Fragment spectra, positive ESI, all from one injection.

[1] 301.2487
(198.1490 100)(C11H20NO2+ loss of C5H13NO) (170.1541 69)(C10H20NO+ loss of C6H13NO2)
(196.1334 57) (128.0709 28)(C6H10NO2+ loss of C10H23NO)
(283.2380 23)(C16H31N2O2+ loss of H2O) (168.1385 18)(C10H18NO+ loss of C6H15NO2)
(214.1440 16)(C11H20NO3+ loss of C5H13N) (88.1127 13)(C5H14N+)
(111.0446 12)(C6H7O2+ loss of C10H26N2O) (69.0705 12)(C5H9+)
(301.2487 11)(C16H33N2O3+ (precursor)) (86.0969 10)(C5H12N+)
(100.0762 9)(C5H10NO+) (213.1267 7)
(140.0705 7)(C7H10NO2+ loss of C9H23NO) (255.1375 7)
(195.1172 6) (185.0959 6)
(85.0653 5)(C5H9O+) (71.0860 5)(C5H11+)
(227.1425 5) (171.1167 5)
(241.1215 5) (183.1170 5)
(199.1114 5) (104.1073 4)(C5H14NO+ loss of C11H19NO2)
(157.1009 4)(C12H13+ loss of C4H20N2O3) (181.1008 4)
(209.1322 4) (143.0853 4)(C11H11+ loss of C5H22N2O3)
(145.1011 4) (195.1496 4)
(227.1063 3) (241.0860 3)
(185.1324 3) (283.1334 3)
Annotation?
C16H33N2O3+; most likely C16H32N2O3 as [M+H]+. No structure assigned. Class: Fatty Acyls. (p = 0.94). RT = 5.3 min.
Ranked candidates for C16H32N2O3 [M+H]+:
CCCCCNC(=O)CCCCC(=O)NCCCCCO (in silico), p=18%
something else, p=82%

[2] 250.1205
(204.1151 100)(C10H19ClNO+ loss of CH2O2) (232.1101 56)(C11H19ClNO2+ loss of H2O)
(69.0705 20)(C5H9+ loss of C6H12ClNO3) (122.0734 14)(C5H13ClN+ loss of C6H8O3)
(105.0470 8)(C5H10Cl+ loss of C6H11NO3) (111.0444 4)
(85.0654 3) (186.1047 3)
Identity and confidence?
C11H21ClNO3+; most likely C11H20ClNO3 as [M+H]+. No structure assigned. (p = 0.97). RT = 4.9 min.
Ranked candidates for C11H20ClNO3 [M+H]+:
O=C(O)CCCCC(=O)NCCCCCCl (in silico), p=21%
something else, p=79%

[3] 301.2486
(198.1490 100)(C11H20NO2+ loss of C5H13NO) (170.1540 77)(C10H20NO+ loss of C6H13NO2)
(86.0970 47)(C5H12N+) (214.1438 46)(C11H20NO3+ loss of C5H13N)
(196.1333 31) (88.1126 18)(C5H14N+)
(301.2485 17)(C16H33N2O3+ (precursor)) (168.1384 14)(C10H18NO+ loss of C6H15NO2)
(186.1489 14)(C10H20NO2+ loss of C6H13NO) (69.0705 12)(C5H9+)
(128.0708 9)(C6H10NO2+ loss of C10H23NO) (111.0444 8)(C6H7O2+ loss of C10H26N2O)
(104.1073 8)(C5H14NO+ loss of C11H19NO2) (71.0862 7)(C5H11+)
(87.0810 7)(C5H11O+) (85.0654 6)(C5H9O+)
(100.0762 4)(C5H10NO+) (140.0707 4)(C7H10NO2+ loss of C9H23NO)
What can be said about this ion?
Ion formula C16H33N2O3+; adduct and structure open. (p = 1.00). RT = 4.9 min

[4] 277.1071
(121.0286 100)(C7H5O2+ loss of C8H12O3) (217.0859 24)(C13H13O3+ loss of C2H4O2)
(123.0442 20)(C7H7O2+ loss of C8H10O3) (189.0910 18)(C12H13O2+ loss of C3H4O3)
(231.1015 12)(C14H15O3+ loss of CH2O2) (135.0805 12)(C9H11O+ loss of C6H6O4)
(171.0804 8)(C12H11O+ loss of C3H6O4) (259.0966 7)(C15H15O4+ loss of H2O)
(183.0653 7)(C9H11O4+ loss of C6H6O) (213.0910 5)(C14H13O2+ loss of CH2O2 + H2O)
(121.0649 5)(C8H9O+ loss of C7H8O4) (161.0962 5)(C11H13O+ loss of C4H4O4)
(173.0962 3)
What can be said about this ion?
C15H17O5+; most likely C15H16O5 as [M+H]+. No structure assigned. (p = 0.91). RT = 5.1 min

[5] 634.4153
(634.4154 100)(C31H57N5NaO7+ (precursor)) (117.0549 25)(C5H9O3+)
(59.0498 11)(C3H7O+) (74.0970 11)(C4H12N+)
(87.0447 4)(C4H7O2+) (89.0600 3)
(594.3792 2) (102.8510 2)
Best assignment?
C31H57N5NaO7+; most likely C31H57N5O7 as [M+Na]+. No structure assigned. This ion alone may not settle the call. (p = 0.91). RT = 5.0 min

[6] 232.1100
(204.1150 100)(C10H19ClNO+ loss of CO) (69.0705 46)(C5H9+ loss of C6H10ClNO2)
(232.1114 17)(C11H19ClNO2+ (precursor)) (122.0732 15)(C5H13ClN+ loss of C6H6O2)
(105.0470 12)(C5H10Cl+ loss of C6H9NO2) (186.1044 6)(C10H17ClN+ loss of CH2O2)
(111.0445 5)(C6H7O2+ loss of C5H12ClN) (83.0496 5)(C5H7O+ loss of C6H12ClNO)
(168.1378 5)(C10H18NO+ loss of CHClO) (85.0652 4)
(219.1674 3)
Which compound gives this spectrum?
Ion formula C11H19ClNO2+; adduct and structure open. (p = 0.99). RT = 4.9 min

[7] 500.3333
(114.0917 100)(C6H12NO+) (210.1490 71)(C12H20NO2+)
(74.0971 35)(C4H12N+) (182.1541 26)(C11H20NO+)
(100.1125 25)(C6H14N+) (242.1751 11)(C13H24NO3+)
(337.2127 11)(C18H29N2O4+ loss of C7H17NO3) (259.2017 11)(C13H27N2O3+)
(209.1651 11)(C12H21N2O+) (111.0444 10)(C6H7O2+)
(228.1598 10)(C12H22NO3+) (128.0708 9)(C6H10NO2+)
(369.2375 8) (500.3332 5)(C25H46N3O7+ (precursor))
(140.0708 5)(C7H10NO2+) (341.2440 5)(C18H33N2O4+ loss of C7H13NO3)
(227.1760 5)(C12H23N2O2+) (96.0813 5)(C6H10N+)
(242.1411 4) (83.0862 4)(C6H11+)
(115.0758 4) (57.0706 3)
(217.0816 3)
Identity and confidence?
C25H46N3O7+; most likely C25H45N3O7 as [M+H]+. No structure assigned. (p = 0.98). RT = 5.2 min

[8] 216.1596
(170.1539 100)(C10H20NO+ loss of CH2O2) (198.1489 54)(C11H20NO2+ loss of H2O)
(71.0862 14)(C5H11+ loss of C6H11NO3) (88.1126 14)(C5H14N+ loss of C6H8O3)
(85.0653 5)(C5H9O+ loss of C6H13NO2) (114.0916 4)(C6H12NO+ loss of C5H10O2)
What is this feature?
C11H22NO3+; most likely C11H21NO3 as [M+H]+. No structure assigned. (p = 0.99). RT = 4.9 min.
Ranked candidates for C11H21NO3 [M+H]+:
6-oxo-6-(pentylamino)hexanoic acid, CCCCCNC(=O)CCCCC(=O)O, p=39%
6-(3-methylbutylamino)-6-oxohexanoic acid, CC(C)CCNC(=O)CCCCC(=O)O, p=19%
6-(2-methylbutylamino)-6-oxohexanoic acid, CCC(C)CNC(=O)CCCCC(=O)O, p=9%
something else, p=33%

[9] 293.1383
(101.0601 100)(C5H9O2+ loss of C11H12O3) (247.1334 26)(C15H19O3+ loss of CH2O2)
(293.1366 22)(C16H21O5+ (precursor)) (187.1119 20)(C13H15O+ loss of C3H6O4)
(159.1167 19)(C12H15+ loss of C4H6O5) (201.1282 18)(C14H17O+ loss of C2H4O4)
(233.1166 18) (145.1010 17)(C11H13+ loss of C5H8O5)
(229.1224 16)(C15H17O2+ loss of CH2O2 + H2O) (173.0964 16)(C12H13O+ loss of C4H8O4)
(173.1326 14)(C13H17+ loss of C3H4O5) (275.1285 14)(C16H19O4+ loss of H2O)
(159.0807 14)(C11H11O+ loss of C5H10O4) (119.0856 13)(C9H11+ loss of C7H10O5)
(219.1387 13)(C14H19O2+ loss of C2H2O3) (107.0861 13)(C8H11+ loss of C8H10O5)
(161.0960 13)(C11H13O+ loss of C5H8O4) (215.1064 12)(C14H15O2+ loss of C2H6O3)
(133.1013 12)(C10H13+ loss of C6H8O5) (175.1120 11)(C12H15O+ loss of C4H6O4)
(123.0808 11)(C8H11O+ loss of C8H10O4) (131.0859 11)(C10H11+ loss of C6H10O5)
(147.0804 11)(C10H11O+ loss of C6H10O4) (201.0907 10)(C13H13O2+ loss of C3H8O3)
(205.1219 10) (189.0906 9)
(177.0909 9)(C11H13O2+ loss of C5H8O3) (83.0498 9)(C5H7O+)
(105.0701 9)(C8H9+ loss of C8H12O5) (191.0711 9)(C11H11O3+ loss of C5H10O2)
(109.0655 9)(C7H9O+ loss of C9H12O4) (149.0603 9)(C9H9O2+ loss of C7H12O3)
(187.0749 9) (191.1067 8)(C12H15O2+ loss of C4H6O3)
(163.0753 8)(C10H11O2+ loss of C6H10O3) (93.0704 8)(C7H9+)
Best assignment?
Ion formula C16H21O5+; adduct and structure open. (p = 0.99). RT = 5.4 min

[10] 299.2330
(198.1490 100)(C11H20NO2+ loss of C5H11NO) (170.1540 65)(C10H20NO+ loss of C6H11NO2)
(85.0653 55)(C5H9O+) (84.0813 32)(C5H10N+)
(212.1283 24)(C11H18NO3+ loss of C5H13N) (184.1334 10)(C10H18NO2+ loss of C6H13NO)
(88.1126 10)(C5H14N+) (100.0761 8)(C5H10NO+ loss of C11H21NO2)
(71.0862 5)(C5H11+) (253.1220 5)
(211.1119 4) (225.1283 4)
(271.1346 4) (110.0604 4)
(128.0711 4) (111.0445 4)
(102.0918 4) (239.1064 3)
(119.0864 3)
What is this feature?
C16H31N2O3+; most likely C16H30N2O3 as [M+H]+. No structure assigned. (p = 0.90). RT = 5.1 min

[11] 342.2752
(198.1490 100)(C11H20NO2+ loss of C7H16N2O) (128.1072 74)(C7H14NO+)
(170.1540 69)(C10H20NO+ loss of C8H16N2O2) (83.0861 38)(C6H11+)
(255.1704 32)(C13H23N2O3+ loss of C5H13N) (342.2790 15)(C18H36N3O3+ (precursor))
(88.1126 14)(C5H14N+) (145.1337 12)(C7H17N2O+ loss of C11H19NO2)
(74.0970 10)(C4H12N+) (100.1126 8)(C6H14N+)
(227.1752 7)(C12H23N2O2+ loss of C6H13NO) (314.2793 6)
(55.0549 6)(C4H7+) (71.0862 5)(C5H11+)
(85.0654 5)(C5H9O+) (324.2644 4)
(58.0294 4) (254.1874 4)
What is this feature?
Ion formula C18H36N3O3+; adduct and structure open. (p = 0.99). RT = 5.3 min

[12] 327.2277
(198.1488 100)(C11H20NO2+ loss of C6H11NO2) (170.1539 76)(C10H20NO+ loss of C7H11NO3)
(240.1228 39)(C12H18NO4+ loss of C5H13N) (112.0760 26)(C6H10NO+)
(88.1126 16)(C5H14N+) (327.2288 14)(C17H31N2O4+ (precursor))
(222.1127 11) (95.0496 8)(C6H7O+)
(140.0710 7)(C7H10NO2+ loss of C10H21NO2) (71.0861 7)(C5H11+)
(85.0653 6)(C5H9O+) (130.0867 6)(C6H12NO2+ loss of C11H19NO2)
(212.1286 6)(C11H18NO3+ loss of C6H13NO) (111.0443 6)(C6H7O2+)
(194.1174 5)(C11H16NO2+ loss of C6H15NO2) (283.1681 5)
(113.0600 5)(C6H9O2+) (128.0705 4)(C6H10NO2+ loss of C11H21NO2)
(281.1540 4) (161.0968 4)(C11H13O+ loss of C6H18N2O3)
(239.1400 4) (71.0500 3)
(203.1069 3) (100.0764 3)
(83.0498 3) (110.0604 3)
(119.0861 3) (133.1017 3)
(253.1232 3)
Identity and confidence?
Ion formula C17H31N2O4+; adduct and structure open. (p = 0.99). RT = 5.1 min

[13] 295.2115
(89.0602 100)(C4H9O2+) (57.0706 21)(C4H9+)
(133.0862 15)(C6H13O3+ loss of C8H18O3) (101.0967 15)(C6H13O+ loss of C8H18O5)
(189.0917 11) (55.0549 10)(C4H7+)
(133.1009 10)(C10H13+ loss of C4H18O6) (161.0965 9)(C11H13O+ loss of C3H18O5)
(175.1120 8) (147.0808 8)(C10H11O+ loss of C4H20O5)
(189.1280 8) (217.8323 7)
(145.1013 7)(C11H13+ loss of C3H18O6) (119.0857 7)(C9H11+ loss of C5H20O6)
(231.1019 7) (175.0760 7)
(203.1066 7) (157.1013 7)(C12H13+ loss of C2H18O6)
(231.1388 6) (277.1441 6)
(145.1222 6)(C8H17O2+ loss of C6H14O4) (123.0808 6)(C8H11O+ loss of C6H20O5)
(163.0754 5) (193.0859 5)
(161.0600 5) (171.1168 5)
(107.0862 5)(C8H11+ loss of C6H20O6) (95.0861 5)(C7H11+)
(83.0861 5)(C6H11+) (73.0655 5)(C4H9O+)
(249.1506 5) (135.0810 5)(C9H11O+ loss of C5H20O5)
(217.0860 5) (163.1115 5)(C11H15O+ loss of C3H16O5)
(173.0957 5) (131.0855 5)(C10H11+ loss of C4H20O6)
Best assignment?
C14H31O6+; most likely C14H30O6 as [M+H]+. No structure assigned. (p = 0.96). RT = 5.1 min.
Ranked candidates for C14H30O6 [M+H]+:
2-[2-[2-[2-(2-butoxyethoxy)ethoxy]ethoxy]ethoxy]ethanol, CCCCOCCOCCOCCOCCOCCO, p=41%
something else, p=59%

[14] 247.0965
(247.0969 100)(C14H15O4+ (precursor)) (187.0754 100)(C12H11O2+ loss of C2H4O2)
(159.0806 70)(C11H11O+ loss of C3H4O3) (188.0833 68)(C12H12O2+•)
(215.0703 58)(C13H11O3+ loss of CH4O) (121.0286 28)(C7H5O2+ loss of C7H10O2)
(135.0806 26)(C9H11O+ loss of C5H4O3) (219.1014 23)(C13H15O3+ loss of CO)
(233.0811 21)(C13H13O4+ loss of CH2) (153.0545 19)(C8H9O3+ loss of C6H6O)
(145.0649 17)(C10H9O+ loss of C4H6O3) (191.1069 17)(C12H15O2+ loss of C2O2)
(131.0861 16)(C10H11+ loss of C4H4O4) (201.1275 14)
(187.1118 13) (173.0600 13)(C11H9O2+ loss of C3H6O2)
(159.1166 12)(C12H15+ loss of C2O4) (147.0807 11)(C10H11O+ loss of C4H4O3)
(173.0961 11)(C12H13O+ loss of C2H2O3) (145.1013 10)(C11H13+ loss of C3H2O4)
(201.0915 9)(C13H13O2+ loss of CH2O2) (125.0596 9)(C7H9O2+ loss of C7H6O2)
(161.0963 8)(C11H13O+ loss of C3H2O3) (229.1226 7)
(173.1331 7) (107.0497 7)(C7H7O+ loss of C7H8O3)
(119.0858 6)(C9H11+ loss of C5H4O4) (109.0651 6)(C7H9O+ loss of C7H6O3)
(177.0911 6)(C11H13O2+ loss of C3H2O2) (189.0551 5)(C11H9O3+ loss of C3H6O)
(105.0703 5)(C8H9+ loss of C6H6O4) (81.0706 5)(C6H9+ loss of C8H6O4)
(95.0496 5)(C6H7O+ loss of C8H8O3) (117.0705 5)(C9H9+ loss of C5H6O4)
(187.1485 5) (157.1015 5)(C12H13+ loss of C2H2O4)
Annotation?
Ion formula C14H15O4+; adduct and structure open. (p = 1.00). RT = 5.4 min

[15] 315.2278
(100.0761 100)(C5H10NO+) (198.1489 75)(C11H20NO2+ loss of C5H11NO2)
(170.1540 54)(C10H20NO+ loss of C6H11NO3) (88.1126 12)(C5H14N+)
(170.1185 8)(C9H16NO2+ loss of C7H15NO2) (315.2280 8)(C16H31N2O4+ (precursor))
(142.1227 6)(C8H16NO+ loss of C8H15NO3) (101.0601 5)(C5H9O2+)
(200.1279 5)(C10H18NO3+ loss of C6H13NO) (71.0862 5)(C5H11+)
(114.0917 4)(C6H12NO+) (85.0653 4)
(192.1018 4) (228.1234 3)
(111.0445 3)
Identity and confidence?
C16H31N2O4+; most likely C16H30N2O4 as [M+H]+. No structure assigned. (p = 0.97). RT = 5.0 min.
Ranked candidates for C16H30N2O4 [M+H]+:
CCCCCNC(=O)CCCCC(=O)NCCCCC(=O)O (in silico), p=11%
something else, p=89%

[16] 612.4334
(210.1490 100)(C12H20NO2+) (100.1125 38)(C6H14N+)
(182.1543 35)(C11H20NO+) (74.0970 29)(C4H12N+)
(337.2130 21)(C18H29N2O4+) (209.1650 16)(C12H21N2O+)
(128.0708 16)(C6H10NO2+) (216.8260 13)
(114.0921 12)(C6H12NO+) (111.0441 12)(C6H7O2+)
(228.1605 12)(C12H22NO3+) (227.1758 10)(C12H23N2O2+)
(242.1752 9)(C13H24NO3+) (336.2280 8)
(485.3687 8) (612.4315 7)(C31H58N5O7+ (precursor))
(244.2024 7)(C12H26N3O2+) (369.2392 7)(C19H33N2O5+)
(259.2014 7) (595.4028 7)
(140.0709 6)(C7H10NO2+) (216.8515 6)
(303.3368 6) (354.2404 5)(C18H32N3O4+)
(83.0861 4)(C6H11+) (436.3187 4)(C24H42N3O4+ loss of C7H16N2O3)
(454.3264 4) (594.4240 4)(C31H56N5O6+ loss of H2O)
(55.0552 3) (453.3421 3)
(210.1260 3) (580.4099 3)
(100.0761 3) (96.0817 3)
Which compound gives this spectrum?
C31H58N5O7+; most likely C31H57N5O7 as [M+H]+. No structure assigned. (p = 0.96). RT = 5.0 min

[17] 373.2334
(114.0916 100)(C6H12NO+) (86.0606 87)(C4H8NO+)
(178.0864 84)(C10H12NO2+ loss of C8H21NO4) (150.0913 56)(C9H12NO+)
(96.0813 54)(C6H10N+) (224.1281 50)(C12H18NO3+ loss of C6H15NO3)
(101.0601 40)(C5H9O2+) (256.1547 37)(C13H22NO4+ loss of C5H11NO2)
(206.1175 35) (129.0911 34)(C7H13O2+)
(228.1235 34)(C11H18NO4+ loss of C7H15NO2) (69.0705 25)(C5H9+)
(228.1596 24)(C12H22NO3+ loss of C6H11NO3) (196.0970 22)(C10H14NO3+ loss of C8H19NO3)
(74.0969 15)(C4H12N+) (152.1068 15)(C9H14NO+)
(178.1228 14)(C11H16NO+ loss of C7H17NO5) (97.0651 11)(C6H9O+)
(373.2327 10)(C18H33N2O6+ (precursor)) (225.1277 8)(C16H17O+ loss of C2H16N2O5)
(309.1486 7) (327.1591 7)
(146.1181 7)(C7H16NO2+) (111.0443 7)(C6H7O2+)
(200.1282 7)(C10H18NO3+ loss of C8H15NO3) (281.1178 7)
(253.1228 7) (281.1548 7)
(195.1163 6) (313.1440 6)
(355.1573 6) (118.0867 6)(C5H12NO2+)
(83.0497 6)(C5H7O+) (239.1432 6)(C17H19O+ loss of CH14N2O5)
(267.1381 6) (239.1073 5)
Which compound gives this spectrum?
C18H33N2O6+; most likely C18H32N2O6 as [M+H]+. No structure assigned. Class: Carboxylic acids and derivatives. (p = 0.97). RT = 4.9 min

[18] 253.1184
(253.1185 100)(C12H17N2O4+ (precursor)) (161.0710 51)(C9H9N2O+ loss of C3H8O3)
(221.0923 22)(C11H13N2O3+ loss of CH4O) (194.1052 19)(C10H14N2O2+•)
(193.0982 18)(C10H13N2O2+ loss of C2H4O2) (189.0662 9)(C10H9N2O2+ loss of C2H8O2)
(147.0554 5)(C8H7N2O+ loss of C4H10O3) (133.0760 5)(C8H9N2+ loss of C4H8O4)
(134.0836 2) (147.0802 2)(C10H11O+ loss of C2H6N2O3)
(145.0761 2) (175.0754 2)
(161.0962 2)
Best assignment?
C12H17N2O4+; most likely C12H16N2O4 as [M+H]+. No structure assigned. (p = 0.98). RT = 4.8 min.
Ranked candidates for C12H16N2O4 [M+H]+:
methyl 3-[5-(3-methoxy-3-oxopropyl)pyrazin-2-yl]propanoate, COC(=O)CCc1cnc(CCC(=O)OC)cn1, p=11%
something else, p=89%

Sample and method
Source given for the study: environmental samples
Instrument: Q Exactive HF
Preparation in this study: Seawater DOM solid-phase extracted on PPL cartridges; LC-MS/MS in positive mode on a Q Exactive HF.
Method: LC-MS/MS positive mode, Q Exactive HF
Extract: PPL solid-phase extraction
Setting: incubation experiment E3
Material: seawater dissolved organic matter
Data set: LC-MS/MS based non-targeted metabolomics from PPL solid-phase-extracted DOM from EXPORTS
Tags: DOM, LC-MS/MS
